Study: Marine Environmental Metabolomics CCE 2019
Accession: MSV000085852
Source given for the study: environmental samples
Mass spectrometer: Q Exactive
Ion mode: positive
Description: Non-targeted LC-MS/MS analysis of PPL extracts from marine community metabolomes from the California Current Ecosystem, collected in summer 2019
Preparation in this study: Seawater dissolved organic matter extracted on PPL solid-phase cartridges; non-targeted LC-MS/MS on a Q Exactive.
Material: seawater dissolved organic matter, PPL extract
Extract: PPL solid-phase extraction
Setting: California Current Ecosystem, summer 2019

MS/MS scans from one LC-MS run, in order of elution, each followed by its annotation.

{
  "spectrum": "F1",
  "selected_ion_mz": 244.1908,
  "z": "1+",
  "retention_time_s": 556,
  "peaks": [[212.1646,100,"C12H22NO2+ (CH4O lost)"],[156.1020,18,"C8H14NO2+ (C5H12O lost)"],[130.1593,12,"C8H20N+"],[100.0399,12,"C4H6NO2+"],[115.0394,11,"C5H7O3+"]]
}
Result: Ion C13H26NO3+, likely [M+H]+ of C13H25NO3; structure open. Class: Fatty Acyls. Estimated probability 0.98.
Candidates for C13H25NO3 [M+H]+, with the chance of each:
methyl 4-[bis(2-methylpropyl)amino]-4-oxobutanoate, COC(=O)CCC(=O)N(CC(C)C)CC(C)C: 0.24
CCCCN(CCCC)C(=O)CCC(=O)OC (in silico): 0.15
none of these: 0.61

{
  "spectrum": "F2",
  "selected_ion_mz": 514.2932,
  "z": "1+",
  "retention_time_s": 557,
  "peaks": [[184.0735,100,"C5H15NO4P+"],[112.1125,18,"C7H14N+"],[496.2837,13,"C26H43NO6P+ (H2O lost)"],[86.0971,12,"C5H12N+"],[514.2946,7,"C26H45NO7P+ precursor"],[125.0002,7,"C2H6O4P+"],[398.3054,6]]
}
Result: lysophosphatidylcholine; LPC 18:5; C26H44NO7P; [M+H]+.

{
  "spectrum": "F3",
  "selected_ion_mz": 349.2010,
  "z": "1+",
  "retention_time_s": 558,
  "peaks": [[349.2016,100,"C20H29O5+ precursor"],[289.1441,73,"C17H21O4+ (C3H8O lost)"],[229.1226,65,"C15H17O2+"],[331.1907,64,"C20H27O4+ (H2O lost)"],[215.1072,61,"C14H15O2+"],[271.1685,60],[211.1123,57],[303.1961,56,"C19H27O3+ (CH2O2 lost)"],[285.1852,55,"C19H25O2+ (CH2O2 + H2O lost)"],[95.0861,54,"C7H11+"],[317.1755,54,"C19H25O4+ (CH4O lost)"],[243.1382,54,"C16H19O2+"],[171.1170,53,"C13H15+"],[187.1119,53,"C13H15O+"],[183.1169,52,"C14H15+"],[257.1538,51,"C17H21O2+ (C3H8O3 lost)"],[157.1012,50,"C12H13+"],[107.0858,50,"C8H11+"],[257.1174,49],[145.1011,49,"C11H13+"],[271.1353,49],[317.1388,48],[119.0856,46,"C9H11+"],[201.1277,45,"C14H17O+"],[133.1013,45,"C10H13+"],[159.1174,45,"C12H15+"],[173.0963,44,"C12H13O+"],[109.0653,42,"C7H9O+"]]
}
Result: Ion C20H29O5+, likely [M+H]+ of C20H28O5; structure open. Estimated probability 0.83.

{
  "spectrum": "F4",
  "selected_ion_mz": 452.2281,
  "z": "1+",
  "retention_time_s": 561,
  "peaks": [[308.1621,100,"C17H24O5+•"],[152.0833,82,"C9H12O2+•"],[151.0756,47,"C9H11O2+"],[177.0911,29,"C11H13O2+"],[403.1721,13],[264.1717,12],[137.0600,10,"C8H9O2+"],[357.1703,9,"C21H25O5+ (C2H9NO3 lost)"],[191.1064,8,"C12H15O2+"],[290.1519,8],[375.1788,8],[343.1546,8,"C20H23O5+"],[189.0915,8,"C12H13O2+"],[276.9724,8],[145.0652,7,"C10H9O+"],[164.0832,7],[119.0858,7,"C9H11+"],[145.1013,7,"C11H13+"],[417.2354,7],[120.0574,6],[385.1626,6],[229.1224,6,"C15H17O2+"],[105.0704,6,"C8H9+"],[255.1375,6],[133.1012,6,"C10H13+"],[107.0859,6,"C8H11+"],[325.1442,5,"C20H21O4+"],[109.0651,5,"C7H9O+"]]
}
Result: Ion C23H34NO8+, likely [M+NH4]+ of C23H30O8; structure open. Estimated probability 0.97.

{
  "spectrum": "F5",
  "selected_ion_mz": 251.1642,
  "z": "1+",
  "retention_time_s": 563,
  "peaks": [[251.1643,100,"C15H23O3+ precursor"],[191.1432,91,"C13H19O+ (C2H4O2 lost)"],[219.1381,87,"C14H19O2+ (CH4O lost)"],[135.0806,57,"C9H11O+"],[173.1327,38,"C13H17+ (C2H6O3 lost)"],[159.1169,35,"C12H15+ (C3H8O3 lost)"],[163.1118,32,"C11H15O+ (C4H8O2 lost)"],[107.0860,30,"C8H11+"],[233.1537,30,"C15H21O2+ (H2O lost)"],[177.0912,27,"C11H13O2+ (C4H10O lost)"],[191.1071,25,"C12H15O2+ (C3H8O lost)"],[177.1274,24,"C12H17O+ (C3H6O2 lost)"],[201.1276,24,"C14H17O+ (CH6O2 lost)"],[149.0963,24,"C10H13O+"],[131.0857,22,"C10H11+"],[163.1481,19,"C12H19+ (C3H4O3 lost)"],[145.1012,18,"C11H13+"],[109.1016,18,"C8H13+"],[121.1015,17,"C9H13+"],[135.1169,16,"C10H15+"],[149.1326,15,"C11H17+"],[95.0861,15,"C7H11+"],[175.1119,14,"C12H15O+ (C3H8O2 lost)"],[137.0961,13,"C9H13O+"],[93.0704,12,"C7H9+"],[133.1015,12,"C10H13+"],[81.0705,11,"C6H9+"],[119.0858,10,"C9H11+"]]
}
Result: Ion C15H23O3+, likely [M+H]+ of C15H22O3; structure open. Estimated probability 0.97.
